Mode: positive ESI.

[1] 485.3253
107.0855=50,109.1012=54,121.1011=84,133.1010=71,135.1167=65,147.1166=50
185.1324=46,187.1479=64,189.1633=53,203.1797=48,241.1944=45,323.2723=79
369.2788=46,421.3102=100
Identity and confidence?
C30H45O5+; most likely C30H44O5 as [M+H]+. No structure assigned. It comes off at 5.9 min.
Peak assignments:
- 107.0855 C8H11+
- 109.1012 C8H13+
- 121.1011 C9H13+
- 133.1010 C10H13+
- 135.1167 C10H15+
- 147.1166 C11H15+
- 185.1324 C14H17+
- 187.1479 C14H19+
- 189.1633 C14H21+
- 203.1797 C15H23+
- 241.1944 C18H25+
- 323.2723 C24H35+ (C6H10O5 lost)
- 369.2788 C25H37O2+ (C5H8O3 lost)
- 421.3102 C29H41O2+ (CH2O2 + H2O lost)

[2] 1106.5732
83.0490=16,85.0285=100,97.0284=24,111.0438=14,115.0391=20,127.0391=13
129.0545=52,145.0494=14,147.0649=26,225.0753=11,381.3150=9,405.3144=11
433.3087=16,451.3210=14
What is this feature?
C53H88NO23+; most likely C53H84O23 as [M+NH4]+. No structure assigned. It comes off at 4.7 min.
Structure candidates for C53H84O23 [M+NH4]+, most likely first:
- CC1OC(OC2C(OC3COC(OC4CCC5(C)C(CCC6(C)C5CC=C5C7CC8(C)CC(OC8=O)C7(CO)C(O)CC56C)C4(C)C)C(OC4OC(CO)C(O)C(O)C4O)C3O)OC(CO)C(O)C2O)C(O)C(O)C1O: 7%
- CC1OC(OC2C(CO)OC(OCC3OC(OC(=O)C4CC(C)(C(=O)O)CC5C6=CCC7C8(C)CCC(OC9OCC(O)C(O)C9O)C(C)(C)C8CCC7(C)C6(C)CCC45)C(O)C(O)C3O)C(O)C2O)C(O)C(O)C1O: 3%
- none of these: 90%
Peak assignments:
- 83.0490 C5H7O+
- 85.0285 C4H5O2+
- 97.0284 C5H5O2+
- 111.0438 C6H7O2+
- 115.0391 C5H7O3+
- 127.0391 C6H7O3+
- 129.0545 C6H9O3+
- 145.0494 C6H9O4+
- 147.0649 C6H11O4+
- 225.0753 C11H13O5+
- 381.3150 C27H41O+
- 405.3144 C29H41O+
- 433.3087 C30H41O2+
- 451.3210 C30H43O3+

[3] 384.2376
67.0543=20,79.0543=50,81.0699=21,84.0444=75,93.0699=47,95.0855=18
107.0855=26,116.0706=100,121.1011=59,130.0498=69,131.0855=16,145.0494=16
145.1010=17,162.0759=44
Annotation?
C20H34NO6+; most likely C20H33NO6 as [M+H]+. No structure assigned. It comes off at 5.0 min.
Peak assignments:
- 67.0543 C5H7+
- 79.0543 C6H7+
- 81.0699 C6H9+
- 84.0444 C4H6NO+
- 93.0699 C7H9+
- 95.0855 C7H11+
- 107.0855 C8H11+
- 116.0706 C5H10NO2+
- 121.1011 C9H13+
- 130.0498 C5H8NO3+
- 131.0855 C10H11+
- 145.0494 C6H9O4+
- 145.1010 C11H13+
- 162.0759 C6H12NO4+

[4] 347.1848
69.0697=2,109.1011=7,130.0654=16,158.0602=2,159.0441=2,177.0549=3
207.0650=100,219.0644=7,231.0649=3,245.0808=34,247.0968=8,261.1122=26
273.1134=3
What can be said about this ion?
The ion is C20H27O5+. It comes off at 4.7 min.
Peak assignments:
- 109.1011 C8H13+
- 207.0650 C11H11O4+ (C9H16O lost)
- 219.0644 C12H11O4+ (C8H16O lost)
- 245.0808 C14H13O4+ (C6H14O lost)
- 247.0968 C14H15O4+ (C6H12O lost)
- 261.1122 C15H17O4+ (C5H10O lost)

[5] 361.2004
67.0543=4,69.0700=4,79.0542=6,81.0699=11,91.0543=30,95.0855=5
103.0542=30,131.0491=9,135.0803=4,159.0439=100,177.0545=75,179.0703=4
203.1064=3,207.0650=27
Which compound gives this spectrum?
The ion is C21H29O5+. It comes off at 5.8 min.
Peak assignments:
- 67.0543 C5H7+
- 69.0700 C5H9+
- 79.0542 C6H7+
- 81.0699 C6H9+
- 91.0543 C7H7+
- 95.0855 C7H11+
- 103.0542 C8H7+
- 131.0491 C9H7O+
- 159.0439 C10H7O2+
- 177.0545 C10H9O3+ (C11H20O2 lost)
- 179.0703 C10H11O3+ (C11H18O2 lost)
- 207.0650 C11H11O4+ (C10H18O lost)

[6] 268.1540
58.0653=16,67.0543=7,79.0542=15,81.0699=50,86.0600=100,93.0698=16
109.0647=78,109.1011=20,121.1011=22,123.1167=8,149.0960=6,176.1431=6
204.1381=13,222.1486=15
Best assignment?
The ion is C14H22NO4+. It comes off at 4.0 min.
Peak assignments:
- 58.0653 C3H8N+
- 67.0543 C5H7+
- 79.0542 C6H7+ (C8H15NO4 lost)
- 81.0699 C6H9+ (C8H13NO4 lost)
- 86.0600 C4H8NO+ (C10H14O3 lost)
- 93.0698 C7H9+ (C7H13NO4 lost)
- 109.0647 C7H9O+ (C7H13NO3 lost)
- 109.1011 C8H13+ (C6H9NO4 lost)
- 121.1011 C9H13+ (C5H9NO4 lost)
- 123.1167 C9H15+ (C5H7NO4 lost)
- 149.0960 C10H13O+ (C4H9NO3 lost)
- 176.1431 C12H18N+ (C2H4O4 lost)
- 204.1381 C13H18NO+ (CH2O2 + H2O lost)
- 222.1486 C13H20NO2+ (CH2O2 lost)

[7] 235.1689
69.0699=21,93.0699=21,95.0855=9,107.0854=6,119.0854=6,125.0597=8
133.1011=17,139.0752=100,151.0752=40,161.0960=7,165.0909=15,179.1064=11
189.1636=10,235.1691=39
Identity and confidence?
C15H23O2+; most likely C15H22O2 as [M+H]+. No structure assigned. It comes off at 5.9 min.
Peak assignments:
- 69.0699 C5H9+ (C10H14O2 lost)
- 93.0699 C7H9+ (C8H14O2 lost)
- 95.0855 C7H11+ (C8H12O2 lost)
- 107.0854 C8H11+ (C7H12O2 lost)
- 119.0854 C9H11+ (C6H12O2 lost)
- 125.0597 C7H9O2+ (C8H14 lost)
- 133.1011 C10H13+ (C5H10O2 lost)
- 139.0752 C8H11O2+ (C7H12 lost)
- 151.0752 C9H11O2+ (C6H12 lost)
- 161.0960 C11H13O+ (C4H10O lost)
- 165.0909 C10H13O2+ (C5H10 lost)
- 179.1064 C11H15O2+ (C4H8 lost)
- 189.1636 C14H21+ (CH2O2 lost)
- 235.1691 C15H23O2+ precursor

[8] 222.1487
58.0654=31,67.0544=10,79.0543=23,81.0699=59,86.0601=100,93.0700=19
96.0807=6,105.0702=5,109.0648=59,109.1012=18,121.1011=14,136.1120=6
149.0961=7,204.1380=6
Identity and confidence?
The ion is C13H20NO2+. It comes off at 4.0 min.
Peak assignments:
- 58.0654 C3H8N+ (C10H12O2 lost)
- 67.0544 C5H7+ (C8H13NO2 lost)
- 79.0543 C6H7+ (C7H13NO2 lost)
- 81.0699 C6H9+ (C7H11NO2 lost)
- 86.0601 C4H8NO+ (C9H12O lost)
- 93.0700 C7H9+ (C6H11NO2 lost)
- 96.0807 C6H10N+ (C7H10O2 lost)
- 105.0702 C8H9+ (C5H11NO2 lost)
- 109.0648 C7H9O+ (C6H11NO lost)
- 109.1012 C8H13+ (C5H7NO2 lost)
- 121.1011 C9H13+ (C4H7NO2 lost)
- 136.1120 C9H14N+ (C4H6O2 lost)
- 149.0961 C10H13O+ (C3H7NO lost)
- 204.1380 C13H18NO+ (H2O lost)

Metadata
Preparation in this study: LC-accurate mass MS/MS in positive ESI mode with a PFP column; mixtures of compound standards.
Material: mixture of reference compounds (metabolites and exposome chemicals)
Method: positive ESI, PFP column
Run type: standard
Project: 2022 CASMI Contest - Raw Data
Accession: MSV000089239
